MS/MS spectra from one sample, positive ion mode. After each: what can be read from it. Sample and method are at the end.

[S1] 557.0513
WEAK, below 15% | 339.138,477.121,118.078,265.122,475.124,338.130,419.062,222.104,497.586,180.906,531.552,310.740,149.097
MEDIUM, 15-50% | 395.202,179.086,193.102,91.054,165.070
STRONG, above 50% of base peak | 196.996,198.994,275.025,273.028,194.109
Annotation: Unknown. RT 11.3 min.

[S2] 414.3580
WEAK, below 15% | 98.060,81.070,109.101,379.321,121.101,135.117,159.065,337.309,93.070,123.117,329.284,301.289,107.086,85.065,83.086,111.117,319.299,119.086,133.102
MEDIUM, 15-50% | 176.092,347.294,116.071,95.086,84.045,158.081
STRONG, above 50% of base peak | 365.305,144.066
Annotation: The ion is C24H48NO4+. Estimated probability 1.00. RT 11.3 min.
Peak assignments: 81.070 C6H9+ | 95.086 C7H11+ | 109.101 C8H13+ | 121.101 C9H13+ | 135.117 C10H15+ | 158.081 C7H12NO3+ | 176.092 C7H14NO4+ | 347.294 C23H39O2+ (CH9NO2 lost) | 365.305 C23H41O3+ (CH7NO lost) | 379.321 C24H43O3+ (H2O + NH3 lost)

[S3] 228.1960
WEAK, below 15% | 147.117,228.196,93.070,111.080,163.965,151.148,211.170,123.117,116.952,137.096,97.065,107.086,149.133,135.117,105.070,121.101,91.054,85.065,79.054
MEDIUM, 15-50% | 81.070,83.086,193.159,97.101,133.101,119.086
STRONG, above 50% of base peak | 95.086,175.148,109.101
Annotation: The ion is C13H26NO2+. Class: Fatty Acyls. Estimated probability 1.00. RT 11.4 min.
Peak assignments: 79.054 C6H7+ | 81.070 C6H9+ | 83.086 C6H11+ | 85.065 C5H9O+ | 91.054 C7H7+ | 93.070 C7H9+ | 95.086 C7H11+ | 97.065 C6H9O+ | 97.101 C7H13+ | 105.070 C8H9+ | 107.086 C8H11+ | 109.101 C8H13+ | 111.080 C7H11O+ | 119.086 C9H11+ | 121.101 C9H13+ | 123.117 C9H15+ | 133.101 C10H13+ (C3H13NO2 lost) | 135.117 C10H15+ (C3H11NO2 lost) | 147.117 C11H15+ (C2H11NO2 lost) | 149.133 C11H17+ (C2H9NO2 lost) | 151.148 C11H19+ (C2H7NO2 lost) | 175.148 C13H19+ (2 H2O + NH3 lost) | 193.159 C13H21O+ (H2O + NH3 lost) | 211.170 C13H23O2+ (NH3 lost) | 228.196 C13H26NO2+ precursor

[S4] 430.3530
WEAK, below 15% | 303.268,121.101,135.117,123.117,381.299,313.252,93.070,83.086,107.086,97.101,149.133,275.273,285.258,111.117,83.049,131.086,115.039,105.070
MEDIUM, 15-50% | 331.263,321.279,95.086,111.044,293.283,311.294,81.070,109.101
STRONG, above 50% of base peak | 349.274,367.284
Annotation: Likely formula C24H44O5 ([M+NH4]+, ion C24H48NO5+). Estimated probability 1.00. RT 11.4 min.
Candidates for C24H44O5 [M+NH4]+, with the chance of each: CCCCCCCCCCCCCCCCC1(OC)C=CC(CC(=O)OC)OO1 0.17 | something else 0.83
Peak assignments: 81.070 C6H9+ | 83.049 C5H7O+ | 83.086 C6H11+ | 93.070 C7H9+ | 95.086 C7H11+ | 97.101 C7H13+ | 107.086 C8H11+ | 109.101 C8H13+ | 111.044 C6H7O2+ | 111.117 C8H15+ | 121.101 C9H13+ | 123.117 C9H15+ | 131.086 C10H11+ | 135.117 C10H15+ | 149.133 C11H17+ | 285.258 C21H33+ | 293.283 C20H37O+ | 303.268 C21H35O+ | 311.294 C20H39O2+ | 313.252 C22H33O+ | 321.279 C21H37O2+ | 331.263 C22H35O2+ (C2H13NO3 lost) | 349.274 C22H37O3+ (C2H11NO2 lost) | 367.284 C22H39O4+ (C2H9NO lost) | 381.299 C23H41O4+ (CH7NO lost)

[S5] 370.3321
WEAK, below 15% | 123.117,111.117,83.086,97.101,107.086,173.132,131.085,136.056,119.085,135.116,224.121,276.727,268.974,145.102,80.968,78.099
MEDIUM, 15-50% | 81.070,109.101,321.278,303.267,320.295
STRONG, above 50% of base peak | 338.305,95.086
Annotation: The ion is C22H44NO3+. Estimated probability 1.00. RT 11.2 min.
Peak assignments: 81.070 C6H9+ | 83.086 C6H11+ | 95.086 C7H11+ | 97.101 C7H13+ | 107.086 C8H11+ | 109.101 C8H13+ | 111.117 C8H15+ | 119.085 C9H11+ | 123.117 C9H15+ | 131.085 C10H11+ | 135.116 C10H15+ | 173.132 C13H17+ | 320.295 C21H38NO+ (CH6O2 lost) | 321.278 C21H37O2+ (CH7NO lost) | 338.305 C21H40NO2+ (CH4O lost)

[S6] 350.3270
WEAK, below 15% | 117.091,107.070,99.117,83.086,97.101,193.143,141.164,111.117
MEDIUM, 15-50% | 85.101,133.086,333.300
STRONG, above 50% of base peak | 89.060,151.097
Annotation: Likely formula C19H40O4 ([M+NH4]+, ion C19H44NO4+). Class: Organooxygen compounds. Estimated probability 0.93. RT 11.1 min.
Candidates for C19H40O4 [M+NH4]+, with the chance of each: 2-[2-(2-tridecoxyethoxy)ethoxy]ethanol, CCCCCCCCCCCCCOCCOCCOCCO 0.46 | 2-[2-[2-(11-methyldodecoxy)ethoxy]ethoxy]ethanol, CC(C)CCCCCCCCCCOCCOCCOCCO 0.05 | CCCCCCCCCCCCOCCCOCCOCCO (in silico) 0.03 | something else 0.46
Peak assignments: 85.101 C6H13+ | 107.070 C4H11O3+ | 117.091 C6H13O2+ | 151.097 C6H15O4+ | 333.300 C19H41O4+ (NH3 lost)

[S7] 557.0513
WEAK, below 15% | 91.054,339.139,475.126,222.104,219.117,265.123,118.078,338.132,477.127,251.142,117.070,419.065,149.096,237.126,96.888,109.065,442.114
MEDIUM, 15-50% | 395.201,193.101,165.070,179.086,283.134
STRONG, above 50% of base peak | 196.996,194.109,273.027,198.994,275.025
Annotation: No confident match or formula. RT 11.2 min.

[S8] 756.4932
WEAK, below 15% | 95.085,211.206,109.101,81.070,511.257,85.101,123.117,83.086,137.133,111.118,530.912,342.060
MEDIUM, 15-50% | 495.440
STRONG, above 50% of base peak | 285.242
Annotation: Level 3: SQDG 14:0_14:0 | C37H70O12S | [M+NH4]+. RT 11.4 min.
Peak assignments: 81.070 C6H9+ | 85.101 C6H13+ | 95.085 C7H11+ | 109.101 C8H13+ | 211.206 C14H27O+ | 285.242 C17H33O3+ | 495.440 C31H59O4+ | 511.257 C23H43O10S+

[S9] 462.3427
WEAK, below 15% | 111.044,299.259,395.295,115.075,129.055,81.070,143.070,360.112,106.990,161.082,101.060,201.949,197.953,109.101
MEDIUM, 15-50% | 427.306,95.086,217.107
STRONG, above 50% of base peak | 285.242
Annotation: Likely formula C24H44O7 ([M+NH4]+, ion C24H48NO7+). Class: Glycerolipids. Estimated probability 0.98. RT 11.2 min.
Peak assignments: 81.070 C6H9+ | 95.086 C7H11+ | 101.060 C5H9O2+ | 109.101 C8H13+ | 111.044 C6H7O2+ | 115.075 C6H11O2+ | 129.055 C6H9O3+ | 143.070 C7H11O3+ | 161.082 C7H13O4+ | 217.107 C10H17O5+ | 285.242 C17H33O3+ | 299.259 C18H35O3+ | 427.306 C24H43O6+ (H2O + NH3 lost)

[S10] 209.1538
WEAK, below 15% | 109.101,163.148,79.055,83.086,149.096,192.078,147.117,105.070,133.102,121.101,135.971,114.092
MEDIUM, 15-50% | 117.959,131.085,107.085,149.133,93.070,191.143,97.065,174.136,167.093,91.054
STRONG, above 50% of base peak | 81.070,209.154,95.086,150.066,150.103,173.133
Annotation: The ion is C13H21O2+. Estimated probability 1.00. RT 11.4 min.
Peak assignments: 79.055 C6H7+ | 81.070 C6H9+ | 83.086 C6H11+ | 91.054 C7H7+ | 93.070 C7H9+ | 95.086 C7H11+ | 97.065 C6H9O+ | 105.070 C8H9+ | 107.085 C8H11+ | 109.101 C8H13+ | 121.101 C9H13+ (C4H8O2 lost) | 131.085 C10H11+ (C3H10O2 lost) | 133.102 C10H13+ (C3H8O2 lost) | 147.117 C11H15+ (C2H6O2 lost) | 149.096 C10H13O+ (C3H8O lost) | 149.133 C11H17+ (C2H4O2 lost) | 163.148 C12H19+ (CH2O2 lost) | 173.133 C13H17+ (2 H2O lost) | 191.143 C13H19O+ (H2O lost) | 209.154 C13H21O2+ precursor

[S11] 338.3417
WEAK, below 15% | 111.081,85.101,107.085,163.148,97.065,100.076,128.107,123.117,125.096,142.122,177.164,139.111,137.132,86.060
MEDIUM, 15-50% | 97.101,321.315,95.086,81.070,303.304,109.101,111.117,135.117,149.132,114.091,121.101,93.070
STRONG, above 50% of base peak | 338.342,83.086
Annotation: The ion is C22H44NO+. Class: Fatty Acyls. Estimated probability 1.00. RT 11.1 min.
Peak assignments: 81.070 C6H9+ | 83.086 C6H11+ | 85.101 C6H13+ | 86.060 C4H8NO+ | 93.070 C7H9+ | 95.086 C7H11+ | 97.065 C6H9O+ | 97.101 C7H13+ | 100.076 C5H10NO+ | 107.085 C8H11+ | 109.101 C8H13+ | 111.081 C7H11O+ | 111.117 C8H15+ | 114.091 C6H12NO+ | 121.101 C9H13+ | 123.117 C9H15+ | 125.096 C8H13O+ | 128.107 C7H14NO+ | 135.117 C10H15+ | 137.132 C10H17+ | 139.111 C9H15O+ | 142.122 C8H16NO+ | 149.132 C11H17+ | 163.148 C12H19+ | 177.164 C13H21+ | 303.304 C22H39+ (H2O + NH3 lost) | 321.315 C22H41O+ (NH3 lost) | 338.342 C22H44NO+ precursor

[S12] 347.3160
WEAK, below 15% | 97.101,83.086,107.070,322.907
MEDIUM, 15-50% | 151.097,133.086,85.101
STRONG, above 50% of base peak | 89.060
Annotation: The ion is C20H43O4+. Class: Organooxygen compounds. Estimated probability 1.00. RT 11.4 min.
Peak assignments: 85.101 C6H13+ | 151.097 C6H15O4+

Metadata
Source given for the study: environmental samples
Instrument: Q Exactive
Preparation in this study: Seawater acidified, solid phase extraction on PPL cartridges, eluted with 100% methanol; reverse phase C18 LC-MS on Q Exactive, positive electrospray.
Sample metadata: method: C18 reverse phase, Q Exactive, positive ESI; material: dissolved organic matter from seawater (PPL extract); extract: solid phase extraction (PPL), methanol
Project: Lab ETNP 2017 and 2018
Keywords: DOM, marine metabolomes
MassIVE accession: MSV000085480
